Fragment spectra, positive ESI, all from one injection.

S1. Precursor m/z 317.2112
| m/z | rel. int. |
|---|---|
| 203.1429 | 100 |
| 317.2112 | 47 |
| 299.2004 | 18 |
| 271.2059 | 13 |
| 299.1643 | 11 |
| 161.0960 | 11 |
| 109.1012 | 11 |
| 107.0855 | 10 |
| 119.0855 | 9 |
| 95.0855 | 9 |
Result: Ion formula C20H29O3+; adduct and structure open. Retention 9.2 min.
Assigned peaks: 317.2112 precursor; 299.2004 C20H27O2+; 271.2059 C19H27O+; 203.1429 C14H19O+; 161.0960 C11H13O+; 119.0855 C9H11+; 109.1012 C8H13+; 107.0855 C8H11+; 95.0855 C7H11+

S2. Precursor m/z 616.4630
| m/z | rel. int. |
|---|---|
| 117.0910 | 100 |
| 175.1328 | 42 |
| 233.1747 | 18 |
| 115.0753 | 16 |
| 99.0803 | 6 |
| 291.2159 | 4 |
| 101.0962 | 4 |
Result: PPG (10), CC(O)COC(C)COC(C)COC(C)COC(C)COC(C)COC(C)COC(C)COC(C)COC(C)CO or a close isomer (C30H62O11, [M+NH4]+). Likely class: Organooxygen compounds. Retention 9.1 min.
Assigned peaks: 291.2159 C15H31O5+; 233.1747 C12H25O4+; 175.1328 C9H19O3+; 117.0910 C6H13O2+; 115.0753 C6H11O2+; 101.0962 C6H13O+; 99.0803 C6H11O+
Candidates for C30H62O11 [M+NH4]+, with the chance of each: PPG (10), CC(O)COC(C)COC(C)COC(C)COC(C)COC(C)COC(C)COC(C)COC(C)COC(C)CO (0.48); CC(O)COC(C)COC(C)COC(C)COC(C)COCC(C)OCC(C)OCC(C)OCC(C)OCC(C)O (0.10); other (0.42)

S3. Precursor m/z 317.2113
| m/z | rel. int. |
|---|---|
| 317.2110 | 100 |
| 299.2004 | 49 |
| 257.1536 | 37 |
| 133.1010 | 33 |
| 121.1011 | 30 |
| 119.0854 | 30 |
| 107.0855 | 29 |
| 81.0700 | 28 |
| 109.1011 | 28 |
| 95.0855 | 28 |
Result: Ion formula C20H29O3+; adduct and structure open. Retention 9.1 min.
Assigned peaks: 317.2110 precursor; 299.2004 C20H27O2+; 257.1536 C17H21O2+; 133.1010 C10H13+; 121.1011 C9H13+; 119.0854 C9H11+; 109.1011 C8H13+; 107.0855 C8H11+; 95.0855 C7H11+; 81.0700 C6H9+
Candidates for C20H28O3 [M+H]+, with the chance of each: CC1=CCCC2(C)OC2CCC(C)=CC2OC(=O)C(C)=C2CC1 (0.32); hydroxyretinoate, CC(C=CC1=C(C)C(O)CCC1(C)C)=CC=CC(C)=CC(=O)O (0.06); iso-sarcophinone, CC1=CC2OC(=O)C(C)=C2CCC(C)=CCCC(C)C(=O)CC1 (0.04); other (0.58)

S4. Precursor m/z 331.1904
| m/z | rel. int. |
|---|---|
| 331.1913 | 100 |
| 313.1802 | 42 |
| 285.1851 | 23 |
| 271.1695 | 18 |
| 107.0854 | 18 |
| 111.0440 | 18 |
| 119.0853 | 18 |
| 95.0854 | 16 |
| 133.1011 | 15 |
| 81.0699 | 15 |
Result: Ion formula C20H27O4+; adduct and structure open. Retention 9.2 min.
Assigned peaks: 331.1913 precursor; 313.1802 C20H25O3+; 285.1851 C19H25O2+; 271.1695 C18H23O2+; 133.1011 C10H13+; 119.0853 C9H11+; 111.0440 C6H7O2+; 107.0854 C8H11+; 95.0854 C7H11+; 81.0699 C6H9+

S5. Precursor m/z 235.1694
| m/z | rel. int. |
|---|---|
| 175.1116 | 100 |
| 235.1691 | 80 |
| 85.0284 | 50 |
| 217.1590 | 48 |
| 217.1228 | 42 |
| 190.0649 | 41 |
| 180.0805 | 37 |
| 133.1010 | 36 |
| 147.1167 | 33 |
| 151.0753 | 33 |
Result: Ion formula C15H23O2+; adduct and structure open. Retention 9.2 min.
Assigned peaks: 235.1691 precursor; 217.1590 C15H21O+; 175.1116 C12H15O+; 151.0753 C9H11O2+; 147.1167 C11H15+; 133.1010 C10H13+; 85.0284 C4H5O2+

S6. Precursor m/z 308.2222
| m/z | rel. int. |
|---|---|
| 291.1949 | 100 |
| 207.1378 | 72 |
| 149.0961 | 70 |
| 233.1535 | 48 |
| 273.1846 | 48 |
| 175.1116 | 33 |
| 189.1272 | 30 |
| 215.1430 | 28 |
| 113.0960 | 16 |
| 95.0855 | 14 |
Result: Ion formula C18H30NO3+; adduct and structure open. Retention 9.3 min.
Assigned peaks: 291.1949 C18H27O3+; 273.1846 C18H25O2+; 233.1535 C15H21O2+; 215.1430 C15H19O+; 207.1378 C13H19O2+; 189.1272 C13H17O+; 175.1116 C12H15O+; 149.0961 C10H13O+; 113.0960 C7H13O+; 95.0855 C7H11+

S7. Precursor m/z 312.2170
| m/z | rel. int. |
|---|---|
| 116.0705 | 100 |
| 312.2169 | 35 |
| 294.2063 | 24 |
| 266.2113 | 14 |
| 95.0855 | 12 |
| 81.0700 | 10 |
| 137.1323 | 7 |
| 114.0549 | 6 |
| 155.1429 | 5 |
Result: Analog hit: 3-hydroxydecanoyl proline | CCCCCCCC(O)CC(=O)N1CCCC1C(=O)O | [M+H]+ | delta +26.0157 | +C2H2. Formula C17H29NO4, [M+H]+. The scaffold is a hypothesis. Retention 9.2 min.
Assigned peaks: 312.2169 precursor; 294.2063 C17H28NO3+; 266.2113 C16H28NO2+; 137.1323 C10H17+; 116.0705 C5H10NO2+; 114.0549 C5H8NO2+; 95.0855 C7H11+; 81.0700 C6H9+

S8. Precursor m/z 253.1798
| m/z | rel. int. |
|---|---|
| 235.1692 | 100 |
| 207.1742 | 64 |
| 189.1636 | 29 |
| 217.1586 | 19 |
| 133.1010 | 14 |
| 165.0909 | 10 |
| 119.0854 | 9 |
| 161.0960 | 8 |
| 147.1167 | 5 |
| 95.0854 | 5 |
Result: Likely formula C15H24O3 ([M+H]+, ion C15H25O3+). Retention 9.3 min.
Assigned peaks: 235.1692 C15H23O2+; 217.1586 C15H21O+; 207.1742 C14H23O+; 189.1636 C14H21+; 165.0909 C10H13O2+; 147.1167 C11H15+; 133.1010 C10H13+; 119.0854 C9H11+; 95.0854 C7H11+

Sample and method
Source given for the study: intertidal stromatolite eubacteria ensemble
Instrument: Q Exactive
This injection: setting: stromatolite barrage pool; method: C18 reverse phase, positive ESI, Q Exactive; site: S2; extract: methanol (100%); material: pool water (dissolved organic matter)
Dataset: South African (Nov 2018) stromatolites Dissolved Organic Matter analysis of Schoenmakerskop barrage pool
